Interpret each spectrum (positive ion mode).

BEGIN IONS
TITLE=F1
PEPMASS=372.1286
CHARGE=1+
111.0425 2
117.0359 4
135.0453 9
145.0278 13 C9H5O2+
146.0322 4
163.0391 100 C9H7O3+ caffeoyl acylium
164.0420 12
177.0540 6
178.0615 4
181.0464 2
195.0861 3
END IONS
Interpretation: Level 2: Chlorogenic Acid | C16H18O9 | [M+NH4]+ | O=C(C=Cc1ccc(O)c(O)c1)OC1CC(O)(C(=O)O)CC(O)C1O Regioisomers cannot be ruled out by MS2. Elutes at 2.1 min.

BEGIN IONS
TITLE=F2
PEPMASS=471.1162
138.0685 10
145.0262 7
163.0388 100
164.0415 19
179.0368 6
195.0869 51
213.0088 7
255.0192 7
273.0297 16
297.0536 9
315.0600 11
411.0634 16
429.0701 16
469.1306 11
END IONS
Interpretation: No annotation. Elutes at 2.1 min.

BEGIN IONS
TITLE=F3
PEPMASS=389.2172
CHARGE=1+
121.1011 12 C9H13+
123.0812 10 C8H11O+
125.0963 55 C8H13O+
135.0817 9
137.0974 9
149.0968 100 C10H13O+
149.1320 10 C11H17+
150.0990 10
151.1109 22
153.0908 34 C9H13O2+
163.1485 16 C12H19+
191.1433 37 C13H19O+
209.1526 93
210.1571 11
END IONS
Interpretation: Ion C19H33O8+, likely [M+H]+ of C19H32O8; structure open. Elutes at 3.2 min.

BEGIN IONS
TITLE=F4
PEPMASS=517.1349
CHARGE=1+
95.0857 3
117.0348 2
123.0807 3
131.0501 2
135.0440 7 C8H7O2+
135.1162 2
145.0281 6 C9H5O2+
149.0977 3
161.1327 2
163.0393 100 C9H7O3+
164.0431 11
189.1264 3
207.1378 15 C13H19O2+
208.1390 1
END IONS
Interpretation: [M+H]+ of C25H24O12: Isochlorogenic acid A, O=C(C=Cc1ccc(O)c(O)c1)OC1CC(O)(C(=O)O)CC(OC(=O)C=Cc2ccc(O)c(O)c2)C1O, or an isomer much like it. Elutes at 3.2 min.
Chance of each structure for C25H24O12 [M+H]+: Isochlorogenic acid A, O=C(C=Cc1ccc(O)c(O)c1)OC1CC(O)(C(=O)O)CC(OC(=O)C=Cc2ccc(O)c(O)c2)C1O: 0.20; 3,4-di-O-caffeoylquinic acid, O=C(C=Cc1ccc(O)c(O)c1)OC1CC(O)(C(=O)O)CC(O)C1OC(=O)C=Cc1ccc(O)c(O)c1: 0.17; Cynarin, O=C(C=Cc1ccc(O)c(O)c1)OC1CC(OC(=O)C=Cc2ccc(O)c(O)c2)(C(=O)O)CC(O)C1O: 0.13; 1,4-Dicaffeoylquinic acid, O=C(C=Cc1ccc(O)c(O)c1)OC1C(O)CC(OC(=O)C=Cc2ccc(O)c(O)c2)(C(=O)O)CC1O: 0.06; none of these: 0.44

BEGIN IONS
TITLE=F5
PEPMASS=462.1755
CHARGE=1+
121.0651 28 C8H9O+
122.0695 5
124.0390 24 C6H6NO2+
135.0445 10 C8H7O2+
145.0298 8
163.0395 100 C9H7O3+
164.0416 11
246.1103 12
264.1198 6
280.0791 5
282.1331 21 C14H20NO5+
298.0951 5
426.1540 5 C23H24NO7+ (loss of 2 H2O)
444.1671 8 C23H26NO8+ (loss of H2O)
END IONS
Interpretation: Ion C23H28NO9+, likely [M+H]+ of C23H27NO9; structure open. Likely class: Cinnamic acids and derivatives. Elutes at 3.4 min.

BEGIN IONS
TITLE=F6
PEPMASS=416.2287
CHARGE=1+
99.0455 10
102.0922 7 C5H12NO+
115.0395 11 C5H7O3+
123.1179 29 C9H15+
145.0495 32 C6H9O4+
159.0658 29 C7H11O4+
163.0413 7
176.0943 5
202.1074 100 C9H16NO4+
203.1118 9
216.1232 86 C10H18NO4+
217.1264 11
228.1228 6 C11H18NO4+
416.2258 20 precursor
END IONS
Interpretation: Ion C20H34NO8+, likely [M+H]+ of C20H33NO8; structure open. Elutes at 3.4 min.
Chance of each structure for C20H33NO8 [M+H]+: COC(=O)CCC(=O)OC1CC(C)(C)N(CCOC(=O)CCC(=O)O)C(C)(C)C1 (in silico): 0.21; none of these: 0.79

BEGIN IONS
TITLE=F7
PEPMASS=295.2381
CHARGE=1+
84.0818 5 C5H10N+
86.0612 4
112.1125 24 C7H14N+
121.1012 8 C9H13+
139.1105 6
152.1436 39 C10H18N+
153.1479 4
168.1386 11 C10H18NO+
196.1700 13 C12H22NO+ (loss of C5H9NO)
224.1645 100 C13H22NO2+ (loss of C4H9N)
225.1670 12
249.2326 6 C16H29N2+ (loss of CH2O2)
267.2441 6 C16H31N2O+ (loss of CO)
295.2392 28 precursor
END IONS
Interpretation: Ion C17H31N2O2+, likely [M+H]+ of C17H30N2O2; structure open. Elutes at 3.5 min.

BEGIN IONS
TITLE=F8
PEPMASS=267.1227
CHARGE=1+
128.0615 20 C10H8+•
129.0703 45 C10H9+
131.0860 36 C10H11+
141.0717 20
144.0566 32 C10H8O+•
145.0648 28 C10H9O+
157.0651 45 C11H9O+
159.0802 100 C11H11O+
170.0729 24 C12H10O+•
171.0817 26
187.0752 53 C12H11O2+ (loss of C2H8O3)
203.0699 32 C12H11O3+ (loss of C2H8O2)
204.0782 57 C12H12O3+•
249.1115 90 C14H17O4+ (loss of H2O)
END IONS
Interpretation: Ion C14H19O5+, likely [M+H]+ of C14H18O5; structure open. Elutes at 3.6 min.

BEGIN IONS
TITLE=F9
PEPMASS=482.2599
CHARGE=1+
85.0288 3
115.0413 5
127.0382 4
133.0484 5
135.1167 22 C10H15+
136.1220 3
137.0986 3
145.0496 5 C6H9O4+
153.1274 100 C10H17O+
154.1308 12
163.0393 38 C9H7O3+
164.0421 7
307.0800 4
335.0953 18
END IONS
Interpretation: Ion C21H40NO11+, likely [M+NH4]+ of C21H36O11; structure open. Elutes at 3.9 min.

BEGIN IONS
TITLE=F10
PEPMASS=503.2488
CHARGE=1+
107.0863 6 C8H11+
121.1021 8 C9H13+
133.1015 100 C10H13+
134.1053 10
135.0800 18 C9H11O+
137.0965 68 C9H13O+
138.1002 7
149.1327 24 C11H17+
163.0390 14 C9H7O3+
173.1329 9 C13H17+
177.1646 9 C13H21+
191.1433 60 C13H19O+
192.1466 9
209.1545 23 C13H21O2+
END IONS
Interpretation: Composition C24H39O11+; not identified further. Likely class: Fatty Acyls. Elutes at 3.9 min.

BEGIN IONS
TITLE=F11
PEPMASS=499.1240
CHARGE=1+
117.0347 2
135.0440 7 C8H7O2+
145.0288 7 C9H5O2+
163.0392 100 C9H7O3+
164.0426 10
165.0461 1
319.0811 11 C16H15O7+
320.0846 2
499.1257 1 precursor
END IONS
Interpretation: Isochlorogenic acid A, C25H24O12, [M+H-H2O]+, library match (level 2). SMILES O=C(C=Cc1ccc(O)c(O)c1)OC1CC(O)(C(=O)O)CC(OC(=O)C=Cc2ccc(O)c(O)c2)C1O Alternative with the same formula: Cynarin (O=C(C=Cc1ccc(O)c(O)c1)OC1CC(OC(=O)C=Cc2ccc(O)c(O)c2)(C(=O)O)CC(O)C1O). Elutes at 4.0 min.

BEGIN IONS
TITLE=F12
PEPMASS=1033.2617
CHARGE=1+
135.0441 1
145.0281 1
163.0391 100 C9H7O3+
164.0425 10
165.0433 1
319.0819 1
337.0914 4
499.1246 14 C25H23O11+
500.1279 4
517.1331 2
END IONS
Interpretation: Composition C50H49O24+; not identified further. Elutes at 4.1 min.
Chance of each structure for C25H24O12 [2M+H]+: Cynarin, O=C(C=Cc1ccc(O)c(O)c1)OC1CC(OC(=O)C=Cc2ccc(O)c(O)c2)(C(=O)O)CC(O)C1O: 0.30; Isochlorogenic acid A, O=C(C=Cc1ccc(O)c(O)c1)OC1CC(O)(C(=O)O)CC(OC(=O)C=Cc2ccc(O)c(O)c2)C1O: 0.17; 3,4-di-O-caffeoylquinic acid, O=C(C=Cc1ccc(O)c(O)c1)OC1CC(O)(C(=O)O)CC(O)C1OC(=O)C=Cc1ccc(O)c(O)c1: 0.15; 1,4-Dicaffeoylquinic acid, O=C(C=Cc1ccc(O)c(O)c1)OC1C(O)CC(OC(=O)C=Cc2ccc(O)c(O)c2)(C(=O)O)CC1O: 0.09; O=C(C=Cc1ccc(O)c(O)c1)OC1CC(OC(=O)C=Cc2ccc(O)c(O)c2)C(O)C(O)(C(=O)O)C1: 0.06; none of these: 0.23

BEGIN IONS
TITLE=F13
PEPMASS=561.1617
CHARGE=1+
119.0494 3
147.0443 7 C9H7O2+
157.0396 1
163.0390 8 C9H7O3+
175.0391 37 C10H7O3+
176.0431 5
207.0654 100 C11H11O4+
208.0689 13
209.0702 1
END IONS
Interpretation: Composition C27H29O13+; not identified further. Likely class: Organooxygen compounds. Elutes at 4.4 min.

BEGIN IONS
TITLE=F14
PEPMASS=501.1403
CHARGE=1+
119.0476 2
135.0435 5 C8H7O2+
137.0614 3
145.0286 6 C9H5O2+
147.0438 20 C9H7O2+
148.0492 3
149.0968 8 C10H13O+
163.0396 100 C9H7O3+
164.0425 12
177.0555 3
209.1535 4
319.0779 3
437.2127 2
499.2153 5
END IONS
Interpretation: Ion C25H25O11+, likely [M+H]+ of C25H24O11; structure open. Elutes at 4.4 min.
Chance of each structure for C25H24O11 [M+H]+: O=C(C=Cc1ccc(O)c(O)c1)OC1CC(O)(C(=O)O)CC(O)C1OC(=O)C=Cc1ccc(O)cc1: 0.06; O=C(C=Cc1cccc(O)c1)OC1CC(O)(C(=O)O)CC(O)C1OC(=O)C=Cc1ccc(O)c(O)c1: 0.06; none of these: 0.88

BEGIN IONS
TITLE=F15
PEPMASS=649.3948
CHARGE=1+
141.0182 71 C6H5O4+
147.1167 36 C11H15+
149.1323 64 C11H17+
177.1651 50
189.1636 88 C14H21+
191.1804 39 C14H23+
203.1810 79
205.1594 34 C14H21O+
207.1749 45 C14H23O+
247.1698 36 C16H23O2+
409.3469 76 C29H45O+
410.3526 33
437.3419 100 C30H45O2+
438.3466 35
END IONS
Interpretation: [M+H]+ of C36H56O10: CC1(C)CCC2(C(=O)O)CCC3(C)C(=CCC4C5(C)CCC(OC6OC(C(=O)O)C(O)C(O)C6O)C(C)(CO)C5CCC43C)C2C1, or an isomer much like it. Elutes at 5.0 min.
Chance of each structure for C36H56O10 [M+H]+: CC1(C)CCC2(C(=O)O)CCC3(C)C(=CCC4C5(C)CCC(OC6OC(C(=O)O)C(O)C(O)C6O)C(C)(CO)C5CCC43C)C2C1: 0.24; none of these: 0.76

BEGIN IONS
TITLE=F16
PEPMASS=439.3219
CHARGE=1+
109.1019 14 C8H13+
119.0864 17 C9H11+
121.1014 19 C9H13+
133.1015 16 C10H13+
135.1177 19 C10H15+
147.1177 18 C11H15+
149.1331 18 C11H17+
163.1480 19 C12H19+
189.1641 48 C14H21+
191.1800 42 C14H23+
201.1640 20 C15H21+
203.1793 100 C15H23+
204.1828 20
205.1947 22 C15H25+
END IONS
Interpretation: Composition C29H43O3+; not identified further. Elutes at 5.1 min.

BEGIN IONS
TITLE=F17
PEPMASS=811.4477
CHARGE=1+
141.0191 24 C6H5O4+
149.1327 20 C11H17+
177.1639 13 C13H21+
189.1636 28 C14H21+
201.1631 19 C15H21+
203.1800 31 C15H23+
207.1751 12 C14H23O+
221.1878 12
235.1685 16
391.3370 20 C29H43+
409.3464 53 C29H45O+
437.3434 100 C30H45O2+
438.3436 25
455.3528 34 C30H47O3+
END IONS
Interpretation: Ion C42H67O15+, likely [M+H]+ of C42H66O15; structure open. Elutes at 5.1 min.

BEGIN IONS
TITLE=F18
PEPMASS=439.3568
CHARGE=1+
119.0859 20 C9H11+
121.1018 17 C9H13+
133.1011 20 C10H13+
135.1164 23 C10H15+
147.1167 26 C11H15+
149.1317 22 C11H17+
161.1329 15 C12H17+
163.1474 14 C12H19+
189.1642 50 C14H21+
191.1798 39 C14H23+
201.1649 44 C15H21+
203.1792 100 C15H23+
204.1820 19
205.1941 19
END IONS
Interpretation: Composition C30H47O2+; not identified further. Elutes at 5.1 min.

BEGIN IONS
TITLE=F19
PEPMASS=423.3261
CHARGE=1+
95.0860 24 C7H11+
119.0850 43 C9H11+
131.0854 31 C10H11+
133.1009 27 C10H13+
145.1022 57 C11H13+
147.1179 22 C11H15+
159.1192 27
173.1335 100 C13H17+
175.1482 32 C13H19+
187.1486 32 C14H19+
189.1648 66 C14H21+
201.1641 28 C15H21+
203.1796 21 C15H23+
377.3197 24 C28H41+ (loss of CH2O2)
END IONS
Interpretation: Composition C29H43O2+; not identified further. Elutes at 5.4 min.

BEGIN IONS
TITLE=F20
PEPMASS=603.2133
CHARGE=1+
85.0293 36 C4H5O2+
97.0296 14
111.0443 19 C6H7O2+
115.0384 15 C5H7O3+
127.0392 16 C6H7O3+
129.0548 90 C6H9O3+
133.0496 32 C5H9O4+
145.0491 44 C6H9O4+
147.0655 100 C6H11O4+
171.0649 13 C8H11O4+
225.0762 25 C11H13O5+
243.0874 25 C11H15O6+
279.1087 21 C11H19O8+
309.1167 14
END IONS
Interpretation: Composition C23H39O18+; not identified further. Elutes at 5.4 min.

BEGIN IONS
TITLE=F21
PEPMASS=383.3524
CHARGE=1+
67.0574 6
81.0726 8
109.1021 100 C8H13+
239.2296 5
END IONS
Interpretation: Ion C24H47O3+, likely [M+H]+ of C24H46O3; structure open. Elutes at 9.2 min.

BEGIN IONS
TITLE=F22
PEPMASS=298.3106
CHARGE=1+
84.0835 3
102.0933 5
116.1054 2
256.2630 17 C16H34NO+ (loss of C3H6)
257.2678 4
298.3102 100 precursor
END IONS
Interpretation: Ion C19H40NO+, likely [M+H]+ of C19H39NO; structure open. Elutes at 9.2 min.
Chance of each structure for C19H39NO [M+H]+: Hexadecanoic acid propylamide, CCCCCCCCCCCCCCCC(=O)NCCC: 0.40; Palmitoylisopropylamide, CCCCCCCCCCCCCCCC(=O)NC(C)C: 0.06; none of these: 0.54

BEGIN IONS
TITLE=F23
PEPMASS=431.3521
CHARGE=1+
137.0596 15 C8H9O2+
151.0755 43 C9H11O2+
165.0552 26 C9H9O3+
165.0912 57 C10H13O2+
167.0703 100 C9H11O3+
168.0739 9
177.0912 12 C11H13O2+
179.0706 10 C10H11O3+
189.0912 12 C12H13O2+
193.0861 17 C11H13O3+
203.1063 9 C13H15O2+
207.1012 18 C12H15O3+
221.1176 8 C13H17O3+
431.3524 19 precursor
END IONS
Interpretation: Best ion formula, uncertain: C28H47O3+. Elutes at 10.6 min.

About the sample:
Source given for the study: food metagenome
Mass spectrometer: maXis
Sample: material: Yerba Mate Traditional; method: dilution 1x
Title: GFOP - subsets - Qemistree
Accession: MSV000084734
